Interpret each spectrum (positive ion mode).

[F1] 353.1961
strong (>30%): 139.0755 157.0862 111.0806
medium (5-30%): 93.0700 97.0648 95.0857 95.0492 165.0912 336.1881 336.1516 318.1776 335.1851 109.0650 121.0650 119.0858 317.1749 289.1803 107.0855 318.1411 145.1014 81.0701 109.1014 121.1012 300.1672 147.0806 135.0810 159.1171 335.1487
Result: Likely formula C19H28O6 ([M+H]+, ion C19H29O6+). RT = 6.9 min.
Assigned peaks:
81.0701 = C6H9+
93.0700 = C7H9+
95.0492 = C6H7O+
95.0857 = C7H11+
97.0648 = C6H9O+
107.0855 = C8H11+
109.0650 = C7H9O+
109.1014 = C8H13+
111.0806 = C7H11O+
119.0858 = C9H11+
121.0650 = C8H9O+
121.1012 = C9H13+
135.0810 = C9H11O+
139.0755 = C8H11O2+
145.1014 = C11H13+
147.0806 = C10H11O+
157.0862 = C8H13O3+
159.1171 = C12H15+
165.0912 = C10H13O2+
289.1803 = C18H25O3+
317.1749 = C19H25O4+
335.1851 = C19H27O5+

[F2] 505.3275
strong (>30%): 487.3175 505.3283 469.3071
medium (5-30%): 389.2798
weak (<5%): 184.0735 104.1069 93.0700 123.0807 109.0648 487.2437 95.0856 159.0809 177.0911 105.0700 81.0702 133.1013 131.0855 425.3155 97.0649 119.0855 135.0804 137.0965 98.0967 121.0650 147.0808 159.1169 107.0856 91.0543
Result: Composition C28H45N2O6+; not identified further. RT = 6.9 min.
Assigned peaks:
93.0700 = C7H9+
95.0856 = C7H11+
104.1069 = C5H14NO+
109.0648 = C7H9O+
123.0807 = C8H11O+
159.0809 = C11H11O+
177.0911 = C11H13O2+
389.2798 = C23H37N2O3+
469.3071 = C28H41N2O4+
487.3175 = C28H43N2O5+
505.3283 = precursor

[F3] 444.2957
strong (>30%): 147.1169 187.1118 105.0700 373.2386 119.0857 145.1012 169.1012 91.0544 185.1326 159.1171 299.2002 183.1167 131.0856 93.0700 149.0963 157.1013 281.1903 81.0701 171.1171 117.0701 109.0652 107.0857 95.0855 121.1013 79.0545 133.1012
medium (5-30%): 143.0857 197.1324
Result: Likely formula C23H38O7 ([M+NH4]+, ion C23H42NO7+). RT = 6.9 min.
Assigned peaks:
79.0545 = C6H7+
81.0701 = C6H9+
91.0544 = C7H7+
93.0700 = C7H9+
95.0855 = C7H11+
105.0700 = C8H9+
107.0857 = C8H11+
109.0652 = C7H9O+
117.0701 = C9H9+
119.0857 = C9H11+
121.1013 = C9H13+
131.0856 = C10H11+
133.1012 = C10H13+
143.0857 = C11H11+
145.1012 = C11H13+
147.1169 = C11H15+
149.0963 = C10H13O+
157.1013 = C12H13+
159.1171 = C12H15+
169.1012 = C13H13+
171.1171 = C13H15+
183.1167 = C14H15+
185.1326 = C14H17+
187.1118 = C13H15O+
197.1324 = C15H17+
281.1903 = C20H25O+
299.2002 = C20H27O2+
373.2386 = C23H33O4+

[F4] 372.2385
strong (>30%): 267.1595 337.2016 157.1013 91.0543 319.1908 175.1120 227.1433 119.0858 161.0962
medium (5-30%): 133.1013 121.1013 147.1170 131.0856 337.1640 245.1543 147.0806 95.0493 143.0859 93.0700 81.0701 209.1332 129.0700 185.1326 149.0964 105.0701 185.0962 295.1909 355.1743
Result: Likely formula C19H30O6 ([M+NH4]+, ion C19H34NO6+). RT = 7.1 min.
Assigned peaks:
81.0701 = C6H9+
91.0543 = C7H7+
93.0700 = C7H9+
95.0493 = C6H7O+
105.0701 = C8H9+
119.0858 = C9H11+
121.1013 = C9H13+
129.0700 = C10H9+
131.0856 = C10H11+
133.1013 = C10H13+
143.0859 = C11H11+
147.0806 = C10H11O+
147.1170 = C11H15+
149.0964 = C10H13O+
157.1013 = C12H13+
161.0962 = C11H13O+
175.1120 = C12H15O+
185.0962 = C13H13O+
185.1326 = C14H17+
209.1332 = C16H17+
227.1433 = C16H19O+
245.1543 = C16H21O2+
267.1595 = C15H23O4+
295.1909 = C17H27O4+
319.1908 = C19H27O4+
337.2016 = C19H29O5+

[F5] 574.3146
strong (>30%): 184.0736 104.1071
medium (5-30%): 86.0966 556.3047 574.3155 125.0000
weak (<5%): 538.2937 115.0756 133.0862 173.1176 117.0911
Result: Likely formula C28H48NO9P ([M+H]+, ion C28H49NO9P+). RT = 7.1 min.
Assigned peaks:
86.0966 = C5H12N+
104.1071 = C5H14NO+
125.0000 = C2H6O4P+
184.0736 = C5H15NO4P+
556.3047 = C28H47NO8P+
574.3155 = precursor

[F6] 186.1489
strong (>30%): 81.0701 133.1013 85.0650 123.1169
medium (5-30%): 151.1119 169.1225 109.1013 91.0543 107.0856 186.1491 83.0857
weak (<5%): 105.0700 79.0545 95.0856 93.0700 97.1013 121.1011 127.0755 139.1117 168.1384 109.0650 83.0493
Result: Composition C10H20NO2+; not identified further. RT = 6.6 min.
Assigned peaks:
79.0545 = C6H7+
81.0701 = C6H9+
83.0857 = C6H11+
85.0650 = C5H9O+
91.0543 = C7H7+
105.0700 = C8H9+
107.0856 = C8H11+
109.1013 = C8H13+
123.1169 = C9H15+
133.1013 = C10H13+
151.1119 = C10H15O+
169.1225 = C10H17O2+
186.1491 = precursor

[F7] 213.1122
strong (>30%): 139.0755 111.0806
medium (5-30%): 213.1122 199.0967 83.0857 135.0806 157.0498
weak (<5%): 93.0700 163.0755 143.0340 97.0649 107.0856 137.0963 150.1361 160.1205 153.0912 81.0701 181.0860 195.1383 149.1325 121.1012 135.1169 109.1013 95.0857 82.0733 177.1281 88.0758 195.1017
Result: Composition C11H17O4+; not identified further. RT = 6.7 min.
Assigned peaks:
83.0857 = C6H11+
93.0700 = C7H9+
111.0806 = C7H11O+
135.0806 = C9H11O+
139.0755 = C8H11O2+
157.0498 = C7H9O4+
199.0967 = C10H15O4+
213.1122 = precursor

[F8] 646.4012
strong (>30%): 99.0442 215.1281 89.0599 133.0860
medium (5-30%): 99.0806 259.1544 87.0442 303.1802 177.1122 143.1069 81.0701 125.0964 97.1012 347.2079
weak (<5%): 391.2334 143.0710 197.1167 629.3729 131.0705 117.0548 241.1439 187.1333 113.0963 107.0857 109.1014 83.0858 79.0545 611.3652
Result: Likely formula C29H56O14 ([M+NH4]+, ion C29H60NO14+). RT = 6.6 min.
Assigned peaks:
81.0701 = C6H9+
87.0442 = C4H7O2+
89.0599 = C4H9O2+
97.1012 = C7H13+
99.0442 = C5H7O2+
99.0806 = C6H11O+
125.0964 = C8H13O+
133.0860 = C6H13O3+
143.1069 = C8H15O2+
177.1122 = C8H17O4+
215.1281 = C11H19O4+
259.1544 = C13H23O5+
303.1802 = C15H27O6+
Structure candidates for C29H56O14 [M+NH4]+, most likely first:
C#CCOCCOCCOCCOCCOCCOCCOCCOCCOCCOCCOCCOCCOCCO 21%
something else 79%

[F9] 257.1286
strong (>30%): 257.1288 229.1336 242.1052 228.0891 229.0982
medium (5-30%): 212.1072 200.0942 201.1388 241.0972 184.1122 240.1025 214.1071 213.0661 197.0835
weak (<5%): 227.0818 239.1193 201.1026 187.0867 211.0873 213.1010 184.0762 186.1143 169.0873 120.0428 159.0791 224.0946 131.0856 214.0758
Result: Composition C15H17N2O2+; not identified further. RT = 7.1 min.
Assigned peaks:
184.0762 = C12H10NO+
184.1122 = C13H14N+
187.0867 = C11H11N2O+
200.0942 = C12H12N2O+•
201.1026 = C12H13N2O+
201.1388 = C13H17N2+
211.0873 = C13H11N2O+
212.1072 = C14H14NO+
213.0661 = C12H9N2O2+
227.0818 = C13H11N2O2+
228.0891 = C13H12N2O2+•
229.0982 = C13H13N2O2+
229.1336 = C14H17N2O+
240.1025 = C15H14NO2+
241.0972 = C14H13N2O2+
242.1052 = C14H14N2O2+•
257.1288 = precursor

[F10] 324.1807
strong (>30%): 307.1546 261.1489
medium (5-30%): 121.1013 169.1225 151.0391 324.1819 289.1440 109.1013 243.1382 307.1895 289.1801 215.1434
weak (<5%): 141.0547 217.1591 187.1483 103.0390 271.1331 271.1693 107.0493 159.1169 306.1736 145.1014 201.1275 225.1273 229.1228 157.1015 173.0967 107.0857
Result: Composition C17H26NO5+; not identified further. RT = 6.7 min.
Assigned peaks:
109.1013 = C8H13+
121.1013 = C9H13+
141.0547 = C7H9O3+
151.0391 = C8H7O3+
169.1225 = C10H17O2+
187.1483 = C14H19+
215.1434 = C15H19O+
217.1591 = C15H21O+
243.1382 = C16H19O2+
261.1489 = C16H21O3+
289.1440 = C17H21O4+
307.1546 = C17H23O5+
324.1819 = precursor

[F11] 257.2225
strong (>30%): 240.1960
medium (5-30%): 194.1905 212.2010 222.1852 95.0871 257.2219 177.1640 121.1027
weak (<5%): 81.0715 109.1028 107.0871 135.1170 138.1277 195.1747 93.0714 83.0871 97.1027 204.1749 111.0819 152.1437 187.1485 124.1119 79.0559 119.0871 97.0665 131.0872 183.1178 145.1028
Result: Likely formula C14H28N2O2 ([M+H]+, ion C14H29N2O2+). Likely class: Fatty Acyls. RT = 6.8 min.
Assigned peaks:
177.1640 = C13H21+
194.1905 = C13H24N+
212.2010 = C13H26NO+
222.1852 = C14H24NO+
240.1960 = C14H26NO2+
257.2219 = precursor
Structure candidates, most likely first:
tetradecanediamide, NC(=O)CCCCCCCCCCCCC(N)=O as [M+H]+ 44%
13-cyanotridecanoic acid, N#CCCCCCCCCCCCCC(=O)O as [M+NH4]+ 7%
something else 49%

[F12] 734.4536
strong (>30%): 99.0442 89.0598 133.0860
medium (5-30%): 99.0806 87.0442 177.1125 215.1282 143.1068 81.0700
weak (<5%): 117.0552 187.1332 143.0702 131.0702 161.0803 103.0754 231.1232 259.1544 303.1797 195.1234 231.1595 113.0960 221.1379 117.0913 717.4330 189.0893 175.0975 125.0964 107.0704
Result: Likely formula C33H64O16 ([M+NH4]+, ion C33H68NO16+). RT = 6.8 min.
Assigned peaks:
81.0700 = C6H9+
87.0442 = C4H7O2+
89.0598 = C4H9O2+
99.0442 = C5H7O2+
99.0806 = C6H11O+
117.0552 = C5H9O3+
133.0860 = C6H13O3+
143.1068 = C8H15O2+
177.1125 = C8H17O4+
187.1332 = C10H19O3+
215.1282 = C11H19O4+

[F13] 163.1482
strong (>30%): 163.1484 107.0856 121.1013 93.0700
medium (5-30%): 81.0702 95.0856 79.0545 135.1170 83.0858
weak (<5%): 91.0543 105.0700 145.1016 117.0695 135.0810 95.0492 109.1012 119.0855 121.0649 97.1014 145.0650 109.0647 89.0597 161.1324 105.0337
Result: Composition C12H19+; not identified further. RT = 6.6 min.
Assigned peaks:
79.0545 = C6H7+
81.0702 = C6H9+
83.0858 = C6H11+
91.0543 = C7H7+
93.0700 = C7H9+
95.0856 = C7H11+
105.0700 = C8H9+
107.0856 = C8H11+
121.1013 = C9H13+
135.1170 = C10H15+
163.1484 = precursor

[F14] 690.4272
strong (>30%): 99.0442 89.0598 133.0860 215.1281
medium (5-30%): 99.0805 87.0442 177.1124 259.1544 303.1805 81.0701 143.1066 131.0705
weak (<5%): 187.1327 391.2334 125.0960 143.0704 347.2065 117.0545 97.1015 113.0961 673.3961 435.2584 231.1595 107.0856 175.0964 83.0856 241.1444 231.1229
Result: Likely formula C31H60O15 ([M+NH4]+, ion C31H64NO15+). RT = 6.7 min.
Assigned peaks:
81.0701 = C6H9+
87.0442 = C4H7O2+
89.0598 = C4H9O2+
99.0442 = C5H7O2+
99.0805 = C6H11O+
125.0960 = C8H13O+
131.0705 = C6H11O3+
133.0860 = C6H13O3+
143.1066 = C8H15O2+
177.1124 = C8H17O4+
187.1327 = C10H19O3+
215.1281 = C11H19O4+
259.1544 = C13H23O5+
303.1805 = C15H27O6+
Structure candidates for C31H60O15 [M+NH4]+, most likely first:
C#CCOCCOCCOCCOCCOCCOCCOCCOCCOCCOCCOCCOCCOCCOCCO 19%
C=CC(=O)OCCOCCOCCOCCOCCOCCOCCOCCOCCOCCOCCOCCOCCOCC 6%
something else 75%

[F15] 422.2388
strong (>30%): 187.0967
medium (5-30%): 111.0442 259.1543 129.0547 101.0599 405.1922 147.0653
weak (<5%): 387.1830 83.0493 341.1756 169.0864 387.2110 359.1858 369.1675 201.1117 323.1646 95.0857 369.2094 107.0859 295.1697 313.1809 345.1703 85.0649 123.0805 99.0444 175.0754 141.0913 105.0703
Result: Likely formula C19H32O9 ([M+NH4]+, ion C19H36NO9+). RT = 6.9 min.
Assigned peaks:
83.0493 = C5H7O+
101.0599 = C5H9O2+
111.0442 = C6H7O2+
129.0547 = C6H9O3+
147.0653 = C6H11O4+
187.0967 = C9H15O4+
259.1543 = C13H23O5+

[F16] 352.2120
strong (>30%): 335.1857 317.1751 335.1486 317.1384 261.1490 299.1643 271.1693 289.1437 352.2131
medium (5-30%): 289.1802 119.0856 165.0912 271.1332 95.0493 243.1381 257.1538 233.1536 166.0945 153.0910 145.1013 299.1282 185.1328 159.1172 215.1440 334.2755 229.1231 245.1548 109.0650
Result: Likely formula C19H26O5 ([M+NH4]+, ion C19H30NO5+). RT = 6.8 min.
Assigned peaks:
95.0493 = C6H7O+
109.0650 = C7H9O+
119.0856 = C9H11+
145.1013 = C11H13+
153.0910 = C9H13O2+
159.1172 = C12H15+
165.0912 = C10H13O2+
185.1328 = C14H17+
215.1440 = C15H19O+
233.1536 = C15H21O2+
243.1381 = C16H19O2+
245.1548 = C16H21O2+
257.1538 = C17H21O2+
261.1490 = C16H21O3+
271.1332 = C17H19O3+
271.1693 = C18H23O2+
289.1437 = C17H21O4+
289.1802 = C18H25O3+
299.1643 = C19H23O3+
317.1751 = C19H25O4+
335.1857 = C19H27O5+
352.2131 = precursor

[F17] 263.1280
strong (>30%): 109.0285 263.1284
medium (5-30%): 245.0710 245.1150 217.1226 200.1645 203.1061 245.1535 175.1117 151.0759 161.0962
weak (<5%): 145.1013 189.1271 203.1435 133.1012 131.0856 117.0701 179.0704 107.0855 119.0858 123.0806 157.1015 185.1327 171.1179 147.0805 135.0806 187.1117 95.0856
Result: Composition C15H19O4+; not identified further. RT = 6.6 min.
Assigned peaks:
109.0285 = C6H5O2+
117.0701 = C9H9+
131.0856 = C10H11+
133.1012 = C10H13+
145.1013 = C11H13+
151.0759 = C9H11O2+
161.0962 = C11H13O+
175.1117 = C12H15O+
179.0704 = C10H11O3+
189.1271 = C13H17O+
203.1061 = C13H15O2+
217.1226 = C14H17O2+
263.1284 = precursor

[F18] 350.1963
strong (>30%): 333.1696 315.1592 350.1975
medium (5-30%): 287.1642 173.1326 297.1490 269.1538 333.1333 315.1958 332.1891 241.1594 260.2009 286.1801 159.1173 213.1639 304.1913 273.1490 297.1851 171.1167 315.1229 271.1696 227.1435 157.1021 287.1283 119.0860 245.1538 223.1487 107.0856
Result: Composition C19H28NO5+; not identified further. RT = 6.9 min.
Assigned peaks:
107.0856 = C8H11+
119.0860 = C9H11+
157.1021 = C12H13+
159.1173 = C12H15+
171.1167 = C13H15+
173.1326 = C13H17+
213.1639 = C16H21+
223.1487 = C17H19+
227.1435 = C16H19O+
241.1594 = C17H21O+
245.1538 = C16H21O2+
260.2009 = C17H26NO+
269.1538 = C18H21O2+
271.1696 = C18H23O2+
273.1490 = C17H21O3+
286.1801 = C18H24NO2+
287.1283 = C17H19O4+
287.1642 = C18H23O3+
297.1490 = C19H21O3+
304.1913 = C18H26NO3+
315.1592 = C19H23O4+
333.1696 = C19H25O5+
350.1975 = precursor

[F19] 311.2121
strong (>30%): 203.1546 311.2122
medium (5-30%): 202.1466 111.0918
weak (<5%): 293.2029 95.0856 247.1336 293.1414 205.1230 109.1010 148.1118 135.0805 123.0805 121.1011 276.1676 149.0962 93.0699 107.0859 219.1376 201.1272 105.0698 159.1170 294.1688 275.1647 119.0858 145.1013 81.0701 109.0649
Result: Composition C20H27N2O+; not identified further. RT = 6.7 min.
Assigned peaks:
111.0918 = C6H11N2+
202.1466 = C13H18N2+•
203.1546 = C13H19N2+
311.2122 = precursor

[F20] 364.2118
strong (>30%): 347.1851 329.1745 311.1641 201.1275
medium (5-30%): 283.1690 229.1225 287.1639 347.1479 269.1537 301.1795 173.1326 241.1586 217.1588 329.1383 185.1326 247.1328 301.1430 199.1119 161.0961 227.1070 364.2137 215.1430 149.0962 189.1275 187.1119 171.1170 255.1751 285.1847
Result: Likely formula C20H26O5 ([M+NH4]+, ion C20H30NO5+). RT = 6.6 min.
Assigned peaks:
149.0962 = C10H13O+
161.0961 = C11H13O+
171.1170 = C13H15+
173.1326 = C13H17+
185.1326 = C14H17+
187.1119 = C13H15O+
189.1275 = C13H17O+
199.1119 = C14H15O+
201.1275 = C14H17O+
215.1430 = C15H19O+
217.1588 = C15H21O+
229.1225 = C15H17O2+
241.1586 = C17H21O+
247.1328 = C15H19O3+
255.1751 = C18H23O+
269.1537 = C18H21O2+
283.1690 = C19H23O2+
285.1847 = C19H25O2+
287.1639 = C18H23O3+
301.1430 = C18H21O4+
301.1795 = C19H25O3+
311.1641 = C20H23O3+
329.1745 = C20H25O4+
347.1851 = C20H27O5+
364.2137 = precursor

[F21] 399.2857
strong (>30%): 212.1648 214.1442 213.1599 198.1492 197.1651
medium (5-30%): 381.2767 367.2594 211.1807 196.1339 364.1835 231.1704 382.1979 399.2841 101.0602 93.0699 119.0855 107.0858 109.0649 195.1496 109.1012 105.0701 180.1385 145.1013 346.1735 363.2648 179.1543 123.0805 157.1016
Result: Likely formula C21H38N2O5 ([M+H]+, ion C21H39N2O5+). RT = 7.1 min.
Assigned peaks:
93.0699 = C7H9+
101.0602 = C5H9O2+
105.0701 = C8H9+
107.0858 = C8H11+
109.0649 = C7H9O+
109.1012 = C8H13+
119.0855 = C9H11+
123.0805 = C8H11O+
145.1013 = C11H13+
157.1016 = C12H13+
179.1543 = C11H19N2+
180.1385 = C11H18NO+
195.1496 = C11H19N2O+
196.1339 = C11H18NO2+
197.1651 = C11H21N2O+
198.1492 = C11H20NO2+
211.1807 = C12H23N2O+
212.1648 = C12H22NO2+
213.1599 = C11H21N2O2+
214.1442 = C11H20NO3+
231.1704 = C11H23N2O3+
363.2648 = C21H35N2O3+
367.2594 = C20H35N2O4+
399.2841 = precursor

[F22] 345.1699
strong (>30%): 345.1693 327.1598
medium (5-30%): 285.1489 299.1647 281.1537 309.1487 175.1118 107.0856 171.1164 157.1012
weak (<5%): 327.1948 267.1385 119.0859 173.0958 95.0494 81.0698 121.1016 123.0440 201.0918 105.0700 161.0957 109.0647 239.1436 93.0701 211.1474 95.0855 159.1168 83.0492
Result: Composition C20H25O5+; not identified further. RT = 6.7 min.
Assigned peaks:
81.0698 = C6H9+
83.0492 = C5H7O+
93.0701 = C7H9+
95.0494 = C6H7O+
95.0855 = C7H11+
105.0700 = C8H9+
107.0856 = C8H11+
109.0647 = C7H9O+
119.0859 = C9H11+
121.1016 = C9H13+
123.0440 = C7H7O2+
157.1012 = C12H13+
159.1168 = C12H15+
161.0957 = C11H13O+
171.1164 = C13H15+
173.0958 = C12H13O+
175.1118 = C12H15O+
201.0918 = C13H13O2+
239.1436 = C17H19O+
267.1385 = C18H19O2+
281.1537 = C19H21O2+
285.1489 = C18H21O3+
299.1647 = C19H23O3+
309.1487 = C20H21O3+
327.1598 = C20H23O4+
345.1693 = precursor

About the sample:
Source given for the study: Ocean Environmental Samples
Acquired on: Q Exactive
Run details: method: Q Exactive
Data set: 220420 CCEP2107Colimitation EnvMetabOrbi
